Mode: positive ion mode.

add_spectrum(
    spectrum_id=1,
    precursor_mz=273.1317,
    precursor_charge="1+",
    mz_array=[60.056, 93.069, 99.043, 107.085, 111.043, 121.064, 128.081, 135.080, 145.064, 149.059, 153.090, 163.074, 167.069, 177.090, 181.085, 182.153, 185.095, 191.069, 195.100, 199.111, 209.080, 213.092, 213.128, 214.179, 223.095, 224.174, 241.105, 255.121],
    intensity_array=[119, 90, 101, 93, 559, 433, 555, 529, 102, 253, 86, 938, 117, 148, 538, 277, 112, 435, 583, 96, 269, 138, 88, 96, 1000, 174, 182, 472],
    annotation=["", "C7H9+", "C5H7O2+", "C8H11+", "C6H7O2+", "C8H9O+", "", "C9H11O+", "C10H9O+", "C9H9O2+", "C9H13O2+", "C10H11O2+", "C9H11O3+", "C11H13O2+ (C2H8O4 lost)", "C10H13O3+ (C3H8O3 lost)", "", "", "C11H11O3+ (C2H10O3 lost)", "C11H15O3+ (C2H6O3 lost)", "", "C11H13O4+ (C2H8O2 lost)", "", "", "", "C12H15O4+ (CH6O2 lost)", "", "C12H17O5+ (CH4O lost)", "C13H19O5+ (H2O lost)"]
)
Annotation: Likely formula C13H20O6 ([M+H]+, ion C13H21O6+). RT = 5.3 min

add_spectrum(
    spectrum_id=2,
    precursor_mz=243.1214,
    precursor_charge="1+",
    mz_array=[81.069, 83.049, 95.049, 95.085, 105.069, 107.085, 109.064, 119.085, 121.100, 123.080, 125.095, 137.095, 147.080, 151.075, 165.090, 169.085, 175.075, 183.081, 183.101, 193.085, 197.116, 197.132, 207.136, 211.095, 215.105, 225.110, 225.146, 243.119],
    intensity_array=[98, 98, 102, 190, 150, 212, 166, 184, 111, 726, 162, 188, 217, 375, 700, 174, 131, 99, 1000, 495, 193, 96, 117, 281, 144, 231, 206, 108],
    annotation=["C6H9+", "C5H7O+", "C6H7O+", "C7H11+", "C8H9+", "C8H11+", "C7H9O+", "C9H11+", "C9H13+", "C8H11O+", "C8H13O+", "C9H13O+", "C10H11O+ (C2H8O4 lost)", "C9H11O2+ (C3H8O3 lost)", "C10H13O2+ (C2H6O3 lost)", "C9H13O3+ (C3H6O2 lost)", "C11H11O2+ (CH8O3 lost)", "", "C10H15O3+ (C2H4O2 lost)", "C11H13O3+ (CH6O2 lost)", "C11H17O3+ (CH2O2 lost)", "", "", "C11H15O4+ (CH4O lost)", "", "C12H17O4+ (H2O lost)", "", "C12H19O5+ (precursor)"]
)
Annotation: Likely formula C12H18O5 ([M+H]+, ion C12H19O5+). RT = 5.3 min

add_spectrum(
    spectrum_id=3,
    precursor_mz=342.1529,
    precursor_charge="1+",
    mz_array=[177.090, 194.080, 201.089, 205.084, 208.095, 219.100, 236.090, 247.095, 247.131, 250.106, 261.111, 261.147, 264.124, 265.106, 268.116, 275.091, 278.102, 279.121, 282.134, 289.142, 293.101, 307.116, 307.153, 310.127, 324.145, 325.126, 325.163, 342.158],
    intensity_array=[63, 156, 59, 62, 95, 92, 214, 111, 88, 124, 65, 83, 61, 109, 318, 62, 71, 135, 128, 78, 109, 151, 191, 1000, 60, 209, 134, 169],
    annotation=["C11H13O2+", "C10H12NO3+", "C13H13O2+", "C12H13O3+", "C11H14NO3+", "C13H15O3+", "C12H14NO4+", "C14H15O4+ (C2H9NO3 lost)", "C15H19O3+ (CH5NO4 lost)", "C13H16NO4+ (C3H8O3 lost)", "C15H17O4+ (CH7NO3 lost)", "", "", "C14H17O5+ (C2H7NO2 lost)", "C13H18NO5+ (C3H6O2 lost)", "", "C14H16NO5+ (C2H8O2 lost)", "C15H19O5+ (CH5NO2 lost)", "", "", "C15H17O6+ (CH7NO lost)", "C16H19O6+ (H2O + NH3 lost)", "", "C15H20NO6+ (CH4O lost)", "", "C16H21O7+ (NH3 lost)", "", ""]
)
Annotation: Composition C16H24NO7+; not identified further. RT = 5.4 min

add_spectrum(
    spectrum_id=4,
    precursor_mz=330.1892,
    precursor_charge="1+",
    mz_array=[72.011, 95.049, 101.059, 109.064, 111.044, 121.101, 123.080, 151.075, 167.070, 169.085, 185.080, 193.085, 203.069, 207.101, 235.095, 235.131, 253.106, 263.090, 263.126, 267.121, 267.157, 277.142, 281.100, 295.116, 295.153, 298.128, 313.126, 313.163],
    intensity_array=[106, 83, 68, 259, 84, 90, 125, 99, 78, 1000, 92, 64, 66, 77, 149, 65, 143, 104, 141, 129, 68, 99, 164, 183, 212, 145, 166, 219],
    annotation=["", "C6H7O+", "C5H9O2+", "C7H9O+", "C6H7O2+", "C9H13+", "C8H11O+", "C9H11O2+", "C9H11O3+", "C9H13O3+", "C9H13O4+", "", "", "", "C13H15O4+ (C3H13NO2 lost)", "C14H19O3+ (C2H9NO3 lost)", "C13H17O5+ (C3H11NO lost)", "", "C15H19O4+ (CH9NO2 lost)", "C14H19O5+ (C2H9NO lost)", "C15H23O4+ (CH5NO2 lost)", "C16H21O4+ (2 H2O + NH3 lost)", "", "", "C16H23O5+ (H2O + NH3 lost)", "", "", "C16H25O6+ (NH3 lost)"]
)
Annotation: Likely formula C16H24O6 ([M+NH4]+, ion C16H28NO6+). RT = 5.4 min

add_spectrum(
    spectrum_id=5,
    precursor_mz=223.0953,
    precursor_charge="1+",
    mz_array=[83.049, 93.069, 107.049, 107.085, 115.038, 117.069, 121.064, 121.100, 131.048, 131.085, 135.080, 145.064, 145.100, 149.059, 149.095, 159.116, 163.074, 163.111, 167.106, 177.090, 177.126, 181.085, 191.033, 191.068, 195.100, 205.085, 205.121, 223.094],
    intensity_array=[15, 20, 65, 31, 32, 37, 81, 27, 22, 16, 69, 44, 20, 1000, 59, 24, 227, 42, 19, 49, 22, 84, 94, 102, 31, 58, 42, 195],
    annotation=["", "", "C7H7O+", "", "", "", "C8H9O+", "", "", "", "C9H11O+ (C3H4O3 lost)", "C10H9O+ (C2H6O3 lost)", "", "C9H9O2+ (C3H6O2 lost)", "C10H13O+ (C2H2O3 lost)", "", "C10H11O2+ (C2H4O2 lost)", "", "", "C11H13O2+ (CH2O2 lost)", "", "C10H13O3+ (C2H2O lost)", "", "", "", "C12H13O3+ (H2O lost)", "", "C12H15O4+ (precursor)"]
)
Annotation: Composition C12H15O4+; not identified further. May be an in-source fragment of scan 1. RT = 5.4 min

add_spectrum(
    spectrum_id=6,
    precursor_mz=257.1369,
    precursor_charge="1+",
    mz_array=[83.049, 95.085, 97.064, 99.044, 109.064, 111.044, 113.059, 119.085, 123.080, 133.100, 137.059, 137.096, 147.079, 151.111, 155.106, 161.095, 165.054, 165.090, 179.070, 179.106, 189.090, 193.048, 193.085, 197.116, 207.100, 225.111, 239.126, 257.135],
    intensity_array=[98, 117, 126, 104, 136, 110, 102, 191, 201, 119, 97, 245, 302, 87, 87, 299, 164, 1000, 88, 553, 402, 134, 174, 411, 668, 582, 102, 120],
    annotation=["C5H7O+", "C7H11+", "C6H9O+", "C5H7O2+", "C7H9O+", "C6H7O2+", "C6H9O2+", "C9H11+", "C8H11O+", "C10H13+", "C8H9O2+", "C9H13O+", "C10H11O+", "C10H15O+", "C9H15O2+", "C11H13O+ (C2H8O4 lost)", "", "C10H13O2+ (C3H8O3 lost)", "", "C11H15O2+ (C2H6O3 lost)", "C12H13O2+ (CH8O3 lost)", "", "C11H13O3+ (C2H8O2 lost)", "C11H17O3+ (C2H4O2 lost)", "C12H15O3+ (CH6O2 lost)", "C12H17O4+ (CH4O lost)", "C13H19O4+ (H2O lost)", "C13H21O5+ (precursor)"]
)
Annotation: Likely formula C13H20O5 ([M+H]+, ion C13H21O5+). RT = 5.4 min

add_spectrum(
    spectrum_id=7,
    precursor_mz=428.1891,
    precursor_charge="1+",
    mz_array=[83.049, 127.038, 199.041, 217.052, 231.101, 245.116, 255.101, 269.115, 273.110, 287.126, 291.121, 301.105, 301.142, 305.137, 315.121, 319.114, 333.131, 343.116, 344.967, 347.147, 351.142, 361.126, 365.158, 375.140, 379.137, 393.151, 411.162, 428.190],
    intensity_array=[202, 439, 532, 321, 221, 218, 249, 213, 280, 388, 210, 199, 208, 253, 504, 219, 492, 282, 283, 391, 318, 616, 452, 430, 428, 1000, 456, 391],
    annotation=["C5H7O+", "C6H7O3+", "", "", "", "C15H17O3+", "", "C17H17O3+", "", "C17H19O4+", "C16H19O5+", "C17H17O5+", "C18H21O4+", "C17H21O5+", "C18H19O5+", "", "C18H21O6+ (C2H9NO3 lost)", "C19H19O6+ (CH11NO3 lost)", "", "C19H23O6+ (CH7NO3 lost)", "C18H23O7+ (C2H7NO2 lost)", "C19H21O7+ (CH9NO2 lost)", "C19H25O7+ (CH5NO2 lost)", "", "C19H23O8+ (CH7NO lost)", "C20H25O8+ (H2O + NH3 lost)", "C20H27O9+ (NH3 lost)", "C20H30NO9+ (precursor)"]
)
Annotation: Composition C20H30NO9+; not identified further. RT = 5.4 min

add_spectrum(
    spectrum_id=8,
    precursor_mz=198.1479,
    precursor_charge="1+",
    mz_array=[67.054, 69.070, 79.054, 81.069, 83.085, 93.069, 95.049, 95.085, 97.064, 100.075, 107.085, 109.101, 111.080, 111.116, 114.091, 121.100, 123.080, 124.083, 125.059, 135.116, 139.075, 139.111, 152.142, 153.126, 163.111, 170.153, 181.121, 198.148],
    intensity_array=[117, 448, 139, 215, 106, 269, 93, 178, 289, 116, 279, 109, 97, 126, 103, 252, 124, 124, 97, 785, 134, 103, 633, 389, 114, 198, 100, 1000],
    annotation=["C5H7+", "C5H9+", "C6H7+", "C6H9+", "C6H11+", "C7H9+", "C6H7O+", "C7H11+", "C6H9O+", "C5H10NO+ (C6H10O lost)", "C8H11+ (C3H9NO2 lost)", "C8H13+ (C3H7NO2 lost)", "C7H11O+ (C4H9NO lost)", "C8H15+ (C3H5NO2 lost)", "C6H12NO+ (C5H8O lost)", "C9H13+ (C2H7NO2 lost)", "C8H11O+ (C3H9NO lost)", "", "C7H9O2+ (C4H11N lost)", "C10H15+ (CH5NO2 lost)", "C8H11O2+ (C3H9N lost)", "C9H15O+ (C2H5NO lost)", "C10H18N+ (CH2O2 lost)", "C10H17O+ (CH3NO lost)", "C11H15O+ (H2O + NH3 lost)", "C10H20NO+ (CO lost)", "C11H17O2+ (NH3 lost)", "C11H20NO2+ (precursor)"]
)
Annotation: Composition C11H20NO2+; not identified further. RT = 5.4 min.
Candidates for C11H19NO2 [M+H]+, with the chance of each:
- azacyclododecane-2,12-dione, O=C1CCCCCCCCCC(=O)N1: 11%
- other: 89%

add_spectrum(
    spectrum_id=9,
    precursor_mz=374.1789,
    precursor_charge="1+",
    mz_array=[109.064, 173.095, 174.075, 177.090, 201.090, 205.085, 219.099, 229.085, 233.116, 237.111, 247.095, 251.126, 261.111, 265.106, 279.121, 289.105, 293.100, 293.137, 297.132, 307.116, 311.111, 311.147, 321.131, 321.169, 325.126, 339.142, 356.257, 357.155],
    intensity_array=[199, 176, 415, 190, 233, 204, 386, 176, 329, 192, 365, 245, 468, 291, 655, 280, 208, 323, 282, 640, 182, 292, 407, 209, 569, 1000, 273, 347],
    annotation=["C7H9O+", "C12H13O+", "C7H12NO4+", "C11H13O2+", "C13H13O2+", "C12H13O3+", "", "C14H13O3+", "C14H17O3+", "C13H17O4+", "C14H15O4+", "C14H19O4+", "C15H17O4+", "C14H17O5+", "C15H19O5+ (C2H9NO3 lost)", "C16H17O5+ (CH11NO3 lost)", "C15H17O6+ (C2H11NO2 lost)", "C16H21O5+ (CH7NO3 lost)", "C15H21O6+ (C2H7NO2 lost)", "C16H19O6+ (CH9NO2 lost)", "C15H19O7+ (C2H9NO lost)", "C16H23O6+ (CH5NO2 lost)", "C17H21O6+ (2 H2O + NH3 lost)", "", "C16H21O7+ (CH7NO lost)", "C17H23O7+ (H2O + NH3 lost)", "", ""]
)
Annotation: Composition C17H28NO8+; not identified further. RT = 5.4 min

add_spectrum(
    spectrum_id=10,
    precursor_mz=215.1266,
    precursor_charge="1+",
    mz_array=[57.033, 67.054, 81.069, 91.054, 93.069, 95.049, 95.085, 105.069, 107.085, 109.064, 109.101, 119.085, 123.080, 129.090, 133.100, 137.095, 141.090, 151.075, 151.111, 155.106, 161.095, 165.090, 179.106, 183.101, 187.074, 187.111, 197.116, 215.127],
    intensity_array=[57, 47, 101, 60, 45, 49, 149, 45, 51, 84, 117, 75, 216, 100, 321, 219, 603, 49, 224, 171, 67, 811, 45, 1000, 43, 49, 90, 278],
    annotation=["C3H5O+", "C5H7+", "C6H9+", "C7H7+", "C7H9+", "C6H7O+", "C7H11+", "C8H9+", "C8H11+", "C7H9O+", "C8H13+", "C9H11+ (C2H8O4 lost)", "C8H11O+ (C3H8O3 lost)", "C7H13O2+ (C4H6O2 lost)", "C10H13+ (CH6O4 lost)", "C9H13O+ (C2H6O3 lost)", "C8H13O2+ (C3H6O2 lost)", "C9H11O2+ (C2H8O2 lost)", "C10H15O+ (CH2O2 + H2O lost)", "C9H15O2+ (C2H4O2 lost)", "C11H13O+ (3 H2O lost)", "C10H13O2+ (CH6O2 lost)", "C11H15O2+ (2 H2O lost)", "C10H15O3+ (CH4O lost)", "", "", "C11H17O3+ (H2O lost)", "C11H19O4+ (precursor)"]
)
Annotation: Composition C11H19O4+; not identified further. RT = 5.5 min

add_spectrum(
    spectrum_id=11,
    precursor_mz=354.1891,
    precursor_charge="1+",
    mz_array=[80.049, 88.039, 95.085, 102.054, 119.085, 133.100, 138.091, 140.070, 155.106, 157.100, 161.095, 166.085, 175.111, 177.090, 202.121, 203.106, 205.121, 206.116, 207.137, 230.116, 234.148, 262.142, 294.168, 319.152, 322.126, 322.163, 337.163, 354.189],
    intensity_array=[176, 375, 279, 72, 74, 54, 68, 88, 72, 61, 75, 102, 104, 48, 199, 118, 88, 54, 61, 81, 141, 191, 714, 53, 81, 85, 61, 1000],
    annotation=["C5H6N+", "C3H6NO2+", "C7H11+", "C4H8NO2+", "C9H11+", "C10H13+", "C8H12NO+", "C7H10NO2+", "C9H15O2+", "C12H13+", "C11H13O+", "C9H12NO2+", "C12H15O+", "C11H13O2+", "C13H16NO+", "C13H15O2+", "C13H17O2+", "C12H16NO2+", "C13H19O2+", "", "C14H20NO2+", "C15H20NO3+ (C3H8O3 lost)", "C16H24NO4+ (C2H4O2 lost)", "C18H23O5+ (H2O + NH3 lost)", "", "C17H24NO5+ (CH4O lost)", "C18H25O6+ (NH3 lost)", "C18H28NO6+ (precursor)"]
)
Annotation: Composition C18H28NO6+; not identified further. RT = 5.5 min

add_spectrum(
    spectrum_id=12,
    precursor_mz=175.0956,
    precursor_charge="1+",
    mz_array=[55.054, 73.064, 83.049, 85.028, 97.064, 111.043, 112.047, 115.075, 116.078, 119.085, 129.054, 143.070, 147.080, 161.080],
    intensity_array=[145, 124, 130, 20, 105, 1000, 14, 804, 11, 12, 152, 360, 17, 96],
    annotation=["C4H7+", "C4H9O+", "C5H7O+ (C3H8O3 lost)", "", "C6H9O+ (C2H6O3 lost)", "C6H7O2+ (C2H8O2 lost)", "", "C6H11O2+ (C2H4O2 lost)", "", "", "C6H9O3+ (C2H6O lost)", "C7H11O3+ (CH4O lost)", "", "C7H13O4+ (CH2 lost)"]
)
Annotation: Likely formula C8H14O4 ([M+H]+, ion C8H15O4+). RT = 5.5 min.
Candidates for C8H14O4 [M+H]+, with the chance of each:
- Dimethyl adipate, COC(=O)CCCCC(=O)OC: 58%
- other: 42%

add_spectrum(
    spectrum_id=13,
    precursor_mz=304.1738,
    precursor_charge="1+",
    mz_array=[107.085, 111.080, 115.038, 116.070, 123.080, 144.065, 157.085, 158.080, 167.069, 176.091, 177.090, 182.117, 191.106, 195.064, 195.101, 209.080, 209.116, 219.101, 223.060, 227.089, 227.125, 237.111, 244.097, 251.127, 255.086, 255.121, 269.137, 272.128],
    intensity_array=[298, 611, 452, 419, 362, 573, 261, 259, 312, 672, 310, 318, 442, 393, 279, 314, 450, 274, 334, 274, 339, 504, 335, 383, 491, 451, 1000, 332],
    annotation=["C8H11+", "C7H11O+", "C5H7O3+", "", "C8H11O+", "", "C8H13O3+", "C7H12NO3+", "C9H11O3+", "C7H14NO4+", "C11H13O2+", "C10H16NO2+", "C12H15O2+", "", "C11H15O3+", "C11H13O4+ (C3H13NO2 lost)", "C12H17O3+ (C2H9NO3 lost)", "C13H15O3+ (CH11NO3 lost)", "", "", "", "C13H17O4+ (CH9NO2 lost)", "", "C14H19O4+ (2 H2O + NH3 lost)", "", "C13H19O5+ (CH7NO lost)", "C14H21O5+ (H2O + NH3 lost)", ""]
)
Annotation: Composition C14H26NO6+; not identified further. RT = 5.5 min

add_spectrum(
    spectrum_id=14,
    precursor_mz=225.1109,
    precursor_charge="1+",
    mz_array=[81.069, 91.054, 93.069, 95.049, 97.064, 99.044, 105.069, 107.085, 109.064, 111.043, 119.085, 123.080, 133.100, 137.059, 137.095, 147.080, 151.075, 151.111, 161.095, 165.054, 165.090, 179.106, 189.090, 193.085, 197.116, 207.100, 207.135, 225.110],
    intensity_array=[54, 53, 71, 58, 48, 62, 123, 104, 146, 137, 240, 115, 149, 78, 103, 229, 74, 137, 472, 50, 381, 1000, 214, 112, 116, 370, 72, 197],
    annotation=["C6H9+", "C7H7+", "C7H9+", "C6H7O+", "C6H9O+", "C5H7O2+", "C8H9+", "C8H11+", "C7H9O+", "C6H7O2+", "C9H11+", "C8H11O+", "C10H13+ (C2H4O4 lost)", "C8H9O2+ (C4H8O2 lost)", "C9H13O+ (C3H4O3 lost)", "C10H11O+ (C2H6O3 lost)", "C9H11O2+ (C3H6O2 lost)", "C10H15O+ (C2H2O3 lost)", "C11H13O+ (CH2O2 + H2O lost)", "C9H9O3+ (C3H8O lost)", "C10H13O2+ (C2H4O2 lost)", "C11H15O2+ (CH2O2 lost)", "C12H13O2+ (2 H2O lost)", "C11H13O3+ (CH4O lost)", "C11H17O3+ (CO lost)", "C12H15O3+ (H2O lost)", "", "C12H17O4+ (precursor)"]
)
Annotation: Composition C12H17O4+; not identified further. RT = 5.5 min

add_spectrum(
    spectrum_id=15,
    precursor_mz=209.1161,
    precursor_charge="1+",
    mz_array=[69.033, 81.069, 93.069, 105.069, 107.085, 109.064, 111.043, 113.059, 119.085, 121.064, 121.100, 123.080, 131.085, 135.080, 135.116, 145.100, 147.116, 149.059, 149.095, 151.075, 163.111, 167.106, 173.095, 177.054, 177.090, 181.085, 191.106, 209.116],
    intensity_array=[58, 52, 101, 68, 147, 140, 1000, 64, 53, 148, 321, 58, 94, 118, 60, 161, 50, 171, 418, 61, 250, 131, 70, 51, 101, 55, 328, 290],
    annotation=["C4H5O+", "C6H9+", "C7H9+", "C8H9+", "C8H11+", "C7H9O+", "C6H7O2+ (C6H10O lost)", "C6H9O2+ (C6H8O lost)", "C9H11+ (C3H6O3 lost)", "C8H9O+ (C4H8O2 lost)", "C9H13+ (C3H4O3 lost)", "C8H11O+ (C4H6O2 lost)", "C10H11+ (C2H6O3 lost)", "C9H11O+ (C3H6O2 lost)", "C10H15+ (C2H2O3 lost)", "C11H13+ (CH2O2 + H2O lost)", "C11H15+ (CH2O3 lost)", "C9H9O2+ (C3H8O lost)", "C10H13O+ (C2H4O2 lost)", "C9H11O2+ (C3H6O lost)", "C11H15O+ (CH2O2 lost)", "C10H15O2+ (C2H2O lost)", "C12H13O+ (2 H2O lost)", "", "C11H13O2+ (CH4O lost)", "C10H13O3+ (C2H4 lost)", "C12H15O2+ (H2O lost)", "C12H17O3+ (precursor)"]
)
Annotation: Composition C12H17O3+; not identified further. RT = 5.5 min

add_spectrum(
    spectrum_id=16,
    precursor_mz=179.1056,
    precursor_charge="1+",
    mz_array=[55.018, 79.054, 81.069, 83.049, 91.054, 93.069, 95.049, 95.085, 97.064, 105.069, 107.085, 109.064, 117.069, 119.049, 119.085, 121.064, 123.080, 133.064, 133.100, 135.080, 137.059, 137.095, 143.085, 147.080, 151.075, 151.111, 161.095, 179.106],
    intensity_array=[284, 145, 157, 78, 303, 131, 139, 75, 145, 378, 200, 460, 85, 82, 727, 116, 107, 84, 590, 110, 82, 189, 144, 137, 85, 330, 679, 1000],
    annotation=["C3H3O+", "C6H7+", "C6H9+ (C5H6O2 lost)", "C5H7O+ (C6H8O lost)", "C7H7+ (C4H8O2 lost)", "C7H9+ (C4H6O2 lost)", "C6H7O+ (C5H8O lost)", "C7H11+ (C4H4O2 lost)", "C6H9O+ (C5H6O lost)", "C8H9+ (C3H6O2 lost)", "C8H11+ (C3H4O2 lost)", "C7H9O+ (C4H6O lost)", "C9H9+ (C2H6O2 lost)", "C8H7O+ (C3H8O lost)", "C9H11+ (C2H4O2 lost)", "C8H9O+ (C3H6O lost)", "C8H11O+ (C3H4O lost)", "C9H9O+ (C2H6O lost)", "C10H13+ (CH2O2 lost)", "C9H11O+ (C2H4O lost)", "C8H9O2+ (C3H6 lost)", "C9H13O+ (C2H2O lost)", "C11H11+ (2 H2O lost)", "C10H11O+ (CH4O lost)", "C9H11O2+ (C2H4 lost)", "C10H15O+ (CO lost)", "C11H13O+ (H2O lost)", "C11H15O2+ (precursor)"]
)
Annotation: Composition C11H15O2+; not identified further. RT = 5.5 min

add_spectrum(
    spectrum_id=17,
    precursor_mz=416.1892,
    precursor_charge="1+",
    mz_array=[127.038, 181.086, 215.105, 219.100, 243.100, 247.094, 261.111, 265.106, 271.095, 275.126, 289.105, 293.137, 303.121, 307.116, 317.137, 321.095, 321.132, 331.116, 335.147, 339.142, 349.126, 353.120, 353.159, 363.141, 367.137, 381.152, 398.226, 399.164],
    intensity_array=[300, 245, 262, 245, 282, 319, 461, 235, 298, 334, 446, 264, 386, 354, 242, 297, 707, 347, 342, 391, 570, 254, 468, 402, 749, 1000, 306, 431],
    annotation=["C6H7O3+", "C10H13O3+", "C14H15O2+", "C13H15O3+", "", "", "", "C14H17O5+", "C16H15O4+", "C16H19O4+", "C16H17O5+", "C16H21O5+", "C17H19O5+", "C16H19O6+", "C18H21O5+ (CH9NO4 lost)", "C16H17O7+ (C3H13NO2 lost)", "C17H21O6+ (C2H9NO3 lost)", "C18H19O6+ (CH11NO3 lost)", "C18H23O6+ (CH7NO3 lost)", "C17H23O7+ (C2H7NO2 lost)", "C18H21O7+ (CH9NO2 lost)", "", "C18H25O7+ (CH5NO2 lost)", "C19H23O7+ (2 H2O + NH3 lost)", "C18H23O8+ (CH7NO lost)", "C19H25O8+ (H2O + NH3 lost)", "", ""]
)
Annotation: Likely formula C19H26O9 ([M+NH4]+, ion C19H30NO9+). RT = 5.5 min

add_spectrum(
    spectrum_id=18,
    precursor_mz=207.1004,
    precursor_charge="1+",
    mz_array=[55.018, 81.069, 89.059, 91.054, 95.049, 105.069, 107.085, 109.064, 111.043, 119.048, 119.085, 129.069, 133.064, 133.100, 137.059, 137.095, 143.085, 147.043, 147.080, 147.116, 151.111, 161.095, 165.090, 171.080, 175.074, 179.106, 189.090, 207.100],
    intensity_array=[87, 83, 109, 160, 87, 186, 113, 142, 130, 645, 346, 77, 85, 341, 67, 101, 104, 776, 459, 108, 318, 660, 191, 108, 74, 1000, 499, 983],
    annotation=["C3H3O+", "C6H9+", "", "C7H7+", "C6H7O+", "C8H9+", "C8H11+", "C7H9O+ (C5H6O2 lost)", "C6H7O2+ (C6H8O lost)", "C8H7O+ (C4H8O2 lost)", "C9H11+ (C3H4O3 lost)", "C10H9+ (C2H6O3 lost)", "C9H9O+ (C3H6O2 lost)", "C10H13+ (C2H2O3 lost)", "C8H9O2+ (C4H6O lost)", "C9H13O+ (C3H2O2 lost)", "C11H11+ (CH2O2 + H2O lost)", "C9H7O2+ (C3H8O lost)", "C10H11O+ (C2H4O2 lost)", "", "C10H15O+ (C2O2 lost)", "C11H13O+ (CH2O2 lost)", "C10H13O2+ (C2H2O lost)", "C12H11O+ (2 H2O lost)", "C11H11O2+ (CH4O lost)", "C11H15O2+ (CO lost)", "C12H13O2+ (H2O lost)", "C12H15O3+ (precursor)"]
)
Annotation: Composition C12H15O3+; not identified further. Co-elutes with scan 14, which gives this ion as a fragment: possibly formed in the source. RT = 5.5 min

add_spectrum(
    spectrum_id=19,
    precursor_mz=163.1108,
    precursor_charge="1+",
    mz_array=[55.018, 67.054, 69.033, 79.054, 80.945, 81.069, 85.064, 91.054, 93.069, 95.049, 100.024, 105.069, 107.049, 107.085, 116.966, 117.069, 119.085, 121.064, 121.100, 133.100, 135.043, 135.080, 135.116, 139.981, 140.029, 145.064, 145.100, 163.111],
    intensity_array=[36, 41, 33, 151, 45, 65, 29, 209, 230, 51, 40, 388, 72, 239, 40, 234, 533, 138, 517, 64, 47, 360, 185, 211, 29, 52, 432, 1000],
    annotation=["C3H3O+", "C5H7+ (C6H8O lost)", "C4H5O+ (C7H10 lost)", "C6H7+ (C5H8O lost)", "", "C6H9+ (C5H6O lost)", "C5H9O+ (C6H6 lost)", "C7H7+ (C4H8O lost)", "C7H9+ (C4H6O lost)", "C6H7O+ (C5H8 lost)", "", "C8H9+ (C3H6O lost)", "C7H7O+ (C4H8 lost)", "C8H11+ (C3H4O lost)", "", "C9H9+ (C2H6O lost)", "C9H11+ (C2H4O lost)", "C8H9O+ (C3H6 lost)", "C9H13+ (C2H2O lost)", "C10H13+ (CH2O lost)", "", "C9H11O+ (C2H4 lost)", "C10H15+ (CO lost)", "", "", "", "C11H13+ (H2O lost)", ""]
)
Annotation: Composition C11H15O+; not identified further. Possibly an in-source product of scan 15. RT = 5.5 min

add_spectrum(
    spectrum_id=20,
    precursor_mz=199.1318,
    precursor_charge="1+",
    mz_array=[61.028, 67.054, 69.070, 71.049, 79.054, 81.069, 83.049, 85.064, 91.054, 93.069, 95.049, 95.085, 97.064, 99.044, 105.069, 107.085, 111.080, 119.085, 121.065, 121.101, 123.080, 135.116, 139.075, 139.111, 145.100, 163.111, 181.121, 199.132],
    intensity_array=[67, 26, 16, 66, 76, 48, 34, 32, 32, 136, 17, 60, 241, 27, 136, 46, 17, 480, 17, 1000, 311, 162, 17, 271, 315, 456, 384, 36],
    annotation=["C2H5O2+", "", "", "C4H7O+", "C6H7+", "C6H9+", "", "", "", "C7H9+", "", "C7H11+", "C6H9O+", "", "C8H9+ (C3H10O3 lost)", "C8H11+ (C3H8O3 lost)", "", "C9H11+ (C2H8O3 lost)", "", "C9H13+ (C2H6O3 lost)", "C8H11O+ (C3H8O2 lost)", "C10H15+ (CH2O2 + H2O lost)", "", "C9H15O+ (C2H4O2 lost)", "C11H13+ (3 H2O lost)", "C11H15O+ (2 H2O lost)", "C11H17O2+ (H2O lost)", "C11H19O3+ (precursor)"]
)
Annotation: Composition C11H19O3+; not identified further. RT = 5.5 min

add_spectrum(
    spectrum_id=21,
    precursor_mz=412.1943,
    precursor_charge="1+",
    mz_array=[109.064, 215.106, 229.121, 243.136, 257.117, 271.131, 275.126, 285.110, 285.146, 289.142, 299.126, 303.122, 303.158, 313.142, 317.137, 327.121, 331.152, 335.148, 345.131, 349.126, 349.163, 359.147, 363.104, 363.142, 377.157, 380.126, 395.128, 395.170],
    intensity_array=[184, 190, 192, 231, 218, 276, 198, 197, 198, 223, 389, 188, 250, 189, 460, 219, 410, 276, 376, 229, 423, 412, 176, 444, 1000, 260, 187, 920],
    annotation=["C7H9O+", "C14H15O2+", "C15H17O2+", "C16H19O2+", "", "C17H19O3+", "C16H19O4+", "C17H17O4+", "C18H21O3+", "C17H21O4+", "C18H19O4+", "C17H19O5+", "C18H23O4+", "C19H21O4+ (CH9NO4 lost)", "C18H21O5+ (C2H9NO3 lost)", "C19H19O5+ (CH11NO3 lost)", "C19H23O5+ (CH7NO3 lost)", "C18H23O6+ (C2H7NO2 lost)", "C19H21O6+ (CH9NO2 lost)", "C18H21O7+ (C2H9NO lost)", "C19H25O6+ (CH5NO2 lost)", "C20H23O6+ (2 H2O + NH3 lost)", "", "C19H23O7+ (CH7NO lost)", "C20H25O7+ (H2O + NH3 lost)", "", "", ""]
)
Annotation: Likely formula C20H26O8 ([M+NH4]+, ion C20H30NO8+). RT = 5.6 min

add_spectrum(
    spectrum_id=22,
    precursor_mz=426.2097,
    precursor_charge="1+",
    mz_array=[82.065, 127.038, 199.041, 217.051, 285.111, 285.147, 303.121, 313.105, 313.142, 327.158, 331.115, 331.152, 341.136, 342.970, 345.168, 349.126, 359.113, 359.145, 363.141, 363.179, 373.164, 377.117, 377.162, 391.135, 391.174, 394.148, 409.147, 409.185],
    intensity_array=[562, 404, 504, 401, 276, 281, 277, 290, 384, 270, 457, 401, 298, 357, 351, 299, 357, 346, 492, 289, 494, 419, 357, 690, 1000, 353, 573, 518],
    annotation=["", "C6H7O3+", "", "", "", "C18H21O3+", "", "C18H17O5+", "C19H21O4+", "C20H23O4+ (CH9NO4 lost)", "C18H19O6+ (C3H13NO2 lost)", "C19H23O5+ (C2H9NO3 lost)", "C20H21O5+ (CH11NO3 lost)", "", "C20H25O5+ (CH7NO3 lost)", "C18H21O7+ (C3H11NO lost)", "", "", "C19H23O7+ (C2H9NO lost)", "C20H27O6+ (CH5NO2 lost)", "", "", "", "", "C21H27O7+ (H2O + NH3 lost)", "", "", ""]
)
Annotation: Composition C21H32NO8+; not identified further. RT = 5.6 min

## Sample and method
Source given for the study: environmental samples
Sample: extract: PPL solid-phase extraction; material: algae extract 15% in marine DOM; method: laboratory 30
Study: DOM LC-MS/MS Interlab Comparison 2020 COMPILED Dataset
